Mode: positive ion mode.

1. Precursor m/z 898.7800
strong (>30%): 551.5029 881.7335 579.5352 [C40H69NO+•] 625.5023 [C40H67NO4+•]
medium (5-30%): 577.5234 597.4655 313.1911 599.5010 [C39H67O4+]
weak (<5%): 863.8362 285.1815
Identity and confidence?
The ion is C57H104NO6+. Confidence 0.92. tR 4085 s.

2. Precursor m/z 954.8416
strong (>30%): 937.8378 [C61H111NO5+•] 653.5945 607.5787 [C43H75O+]
medium (5-30%): 625.5341 [C38H73O6+] 681.5890 313.1964
weak (<5%): 633.6036 341.2967
Best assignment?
The ion is C61H112NO6+. Likely class: Glycerolipids. Confidence 0.97. tR 4233 s.

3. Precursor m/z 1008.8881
strong (>30%): 991.8833 [C65H117NO5+•] 661.6186
medium (5-30%): 687.6241 [C45H83O4+] 625.5104 735.6526 707.6705 653.6046 [C41H81O5+] 709.7311 651.5240
weak (<5%): 973.8503 [C65H113O5+] 313.2021 662.7016
Best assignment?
The ion is C65H118NO6+. Likely class: Glycerolipids. Confidence 0.95. tR 4276 s.

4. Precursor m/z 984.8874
strong (>30%): 967.8621 [C63H115O6+] 685.6213
medium (5-30%): 601.5198 687.7023 683.6465 711.6294 949.9402 603.5392 663.6135 657.6755 629.5647 659.6752 577.5595
weak (<5%): 605.5613 636.6960 [C43H90NO+] 713.5989 662.7027 637.6578 631.5932 661.6714
What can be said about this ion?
The ion is C63H118NO6+. Likely class: Glycerolipids. Confidence 0.98. tR 4292 s.

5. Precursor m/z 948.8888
strong (>30%): 675.6489 649.6458 [C43H85O3+] 647.6141 563.5276 577.5186 [C37H69O4+] 661.6430 [C44H85O3+] 591.5331 [C38H71O4+]
medium (5-30%): 663.6752 579.5492 931.8665 [C60H115O6+] 565.4815 [C35H65O5+] 619.6063 551.5208 689.7520 [C48H97O+] 605.6428 677.6561 635.6013 549.5212 [C36H69O3+] 633.6027 593.6523 703.7501 621.6689
weak (<5%): 607.6372 [C41H83O2+]
Best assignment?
The ion is C60H118NO6+. Likely class: Glycerolipids. Confidence 0.99. tR 4418 s.

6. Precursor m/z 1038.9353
strong (>30%): 1021.9062 [C67H121O6+] 691.6472
medium (5-30%): 653.5374 [C42H71NO4+•] 737.6353 625.5301 765.6666 717.6830
weak (<5%): 313.2194 1003.9169
What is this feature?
The ion is C67H124NO6+. Likely class: Glycerolipids. Confidence 1.00. tR 4437 s.

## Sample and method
Species: Homo sapiens
Acquired on: LTQ Orbitrap Velos
Preparation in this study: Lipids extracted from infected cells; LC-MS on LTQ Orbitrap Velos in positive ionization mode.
Sample metadata: time: 0 h post-infection; method: lipidomics, positive ionization, LTQ Orbitrap Velos; strain: 2B4; treatment: icSARS-CoV delta ORF6 mutant infection; dose: MOI 5; material: cells
Study: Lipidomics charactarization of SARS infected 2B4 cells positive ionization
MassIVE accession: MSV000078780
